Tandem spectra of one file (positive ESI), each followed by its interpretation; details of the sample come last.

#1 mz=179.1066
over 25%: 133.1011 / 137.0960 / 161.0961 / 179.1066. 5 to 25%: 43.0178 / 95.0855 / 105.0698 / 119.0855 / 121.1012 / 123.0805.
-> Likely formula C11H14O2 ([M+H]+, ion C11H15O2+). RT 0.6 min.
Structure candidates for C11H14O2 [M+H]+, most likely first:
- 3-acetyl-2,4,4-trimethylcyclohexa-2,5-dien-1-one, CC(=O)C1=C(C)C(=O)C=CC1(C)C, p=16%
- 2,6-dimethyl-6-(2-oxopropyl)cyclohexa-2,4-dien-1-one, CC(=O)CC1(C)C=CC=C(C)C1=O, p=10%
- 5-acetyl-4,6,6-trimethylcyclohexa-2,4-dien-1-one, CC(=O)C1=C(C)C=CC(=O)C1(C)C, p=7%
- something else, p=67%
Fragment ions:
- 43.0178 C2H3O+
- 95.0855 C7H11+ (C4H4O2 lost)
- 105.0698 C8H9+ (C3H6O2 lost)
- 119.0855 C9H11+ (C2H4O2 lost)
- 133.1011 C10H13+ (CH2O2 lost)
- 137.0960 C9H13O+ (C2H2O lost)
- 161.0961 C11H13O+ (H2O lost)
- 179.1066 precursor

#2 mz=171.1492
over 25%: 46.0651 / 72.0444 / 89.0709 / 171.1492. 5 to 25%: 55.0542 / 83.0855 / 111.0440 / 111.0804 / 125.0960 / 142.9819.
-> Likely formula C9H18N2O ([M+H]+, ion C9H19N2O+). RT 0.6 min.
Structure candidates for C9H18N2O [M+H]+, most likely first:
- 3-Cyclohexyl-1,1-dimethylurea, CN(C)C(=O)NC1CCCCC1, p=38%
- something else, p=62%
Fragment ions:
- 46.0651 C2H8N+
- 55.0542 C4H7+
- 72.0444 C3H6NO+ (C6H13N lost)
- 83.0855 C6H11+ (C3H8N2O lost)
- 89.0709 C3H9N2O+ (C6H10 lost)
- 111.0804 C7H11O+ (C2H8N2 lost)
- 125.0960 C8H13O+ (CH6N2 lost)
- 171.1492 precursor

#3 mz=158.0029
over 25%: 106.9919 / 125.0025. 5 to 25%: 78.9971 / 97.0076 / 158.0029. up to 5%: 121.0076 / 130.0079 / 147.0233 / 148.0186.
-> No annotation. RT 0.6 min.

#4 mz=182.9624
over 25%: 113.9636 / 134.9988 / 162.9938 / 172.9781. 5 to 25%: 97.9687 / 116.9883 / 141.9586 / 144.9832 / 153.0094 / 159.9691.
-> No annotation. RT 0.7 min.

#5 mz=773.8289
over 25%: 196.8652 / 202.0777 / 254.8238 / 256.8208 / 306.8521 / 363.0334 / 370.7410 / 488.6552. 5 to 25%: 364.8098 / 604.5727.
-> Unassigned. RT 0.7 min.

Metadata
Source given for the study: environmental samples
Preparation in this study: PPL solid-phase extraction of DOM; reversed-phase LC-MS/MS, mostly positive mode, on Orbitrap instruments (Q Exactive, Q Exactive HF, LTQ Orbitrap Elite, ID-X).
Extract: PPL solid-phase extraction
Material: algae extract 5% in marine DOM
Method: laboratory 19
Project: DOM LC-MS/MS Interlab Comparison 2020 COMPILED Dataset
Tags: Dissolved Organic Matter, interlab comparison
